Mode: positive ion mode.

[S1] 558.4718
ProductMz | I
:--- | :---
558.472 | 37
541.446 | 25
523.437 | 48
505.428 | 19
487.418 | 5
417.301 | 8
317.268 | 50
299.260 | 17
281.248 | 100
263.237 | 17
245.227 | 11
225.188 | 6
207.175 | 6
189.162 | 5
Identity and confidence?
Ion formula probably C32H64NO6+. It comes off at 1.8 min.
Annotated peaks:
  m/z 207.175 C14H23O+
  m/z 245.227 C18H29+
  m/z 263.237 C18H31O+
  m/z 281.248 C18H33O2+
  m/z 299.260 C18H35O3+
  m/z 317.268 C18H37O4+
  m/z 487.418 C32H55O3+ loss of H9NO3
  m/z 505.428 C32H57O4+ loss of 2 H2O + NH3
  m/z 523.437 C32H59O5+ loss of H2O + NH3
  m/z 541.446 C32H61O6+ loss of NH3
  m/z 558.472 C32H64NO6+ precursor

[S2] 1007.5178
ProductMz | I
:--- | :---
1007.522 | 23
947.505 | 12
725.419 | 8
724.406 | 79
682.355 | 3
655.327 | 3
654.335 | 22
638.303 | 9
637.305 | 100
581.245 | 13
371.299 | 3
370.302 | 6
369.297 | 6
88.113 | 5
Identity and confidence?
No confident match or formula. It comes off at 2.6 min.

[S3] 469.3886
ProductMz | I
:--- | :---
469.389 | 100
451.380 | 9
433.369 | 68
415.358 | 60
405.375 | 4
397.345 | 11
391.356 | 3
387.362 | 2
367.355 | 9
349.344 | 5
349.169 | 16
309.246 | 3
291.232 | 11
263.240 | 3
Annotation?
C28H53O5+; most likely C28H52O5 as [M+H]+. No structure assigned. It comes off at 1.5 min.
Annotated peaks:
  m/z 367.355 C24H47O2+ loss of C4H6O3
  m/z 391.356 C26H47O2+ loss of C2H6O3
  m/z 397.345 C28H45O+ loss of H8O4
  m/z 405.375 C27H49O2+ loss of CH2O2 + H2O
  m/z 415.358 C28H47O2+ loss of 3 H2O
  m/z 433.369 C28H49O3+ loss of 2 H2O
  m/z 451.380 C28H51O4+ loss of H2O
  m/z 469.389 C28H53O5+ precursor

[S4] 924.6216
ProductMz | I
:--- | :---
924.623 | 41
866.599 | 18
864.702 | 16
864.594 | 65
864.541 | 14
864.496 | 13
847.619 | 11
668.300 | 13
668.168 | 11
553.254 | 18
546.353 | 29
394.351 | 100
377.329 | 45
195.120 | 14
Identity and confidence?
Not annotated. It comes off at 2.2 min.

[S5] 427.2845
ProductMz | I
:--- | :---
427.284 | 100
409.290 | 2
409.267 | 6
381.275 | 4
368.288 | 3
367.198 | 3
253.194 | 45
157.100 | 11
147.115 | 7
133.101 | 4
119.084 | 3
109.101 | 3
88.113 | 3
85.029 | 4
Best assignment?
The ion is C27H39O4+. It comes off at 1.5 min.
Annotated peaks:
  m/z 85.029 C4H5O2+
  m/z 109.101 C8H13+
  m/z 133.101 C10H13+
  m/z 157.100 C12H13+
  m/z 253.194 C19H25+ loss of C8H14O4
  m/z 427.284 C27H39O4+ precursor

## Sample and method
Organism or sample type: Homo sapiens
Study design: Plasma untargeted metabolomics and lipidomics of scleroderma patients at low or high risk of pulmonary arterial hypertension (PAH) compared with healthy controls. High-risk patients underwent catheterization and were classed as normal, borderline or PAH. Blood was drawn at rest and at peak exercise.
Material: plasma
Method: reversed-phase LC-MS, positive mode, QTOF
Treatment: rest
Clinical group: scleroderma, low risk of PAH
Project: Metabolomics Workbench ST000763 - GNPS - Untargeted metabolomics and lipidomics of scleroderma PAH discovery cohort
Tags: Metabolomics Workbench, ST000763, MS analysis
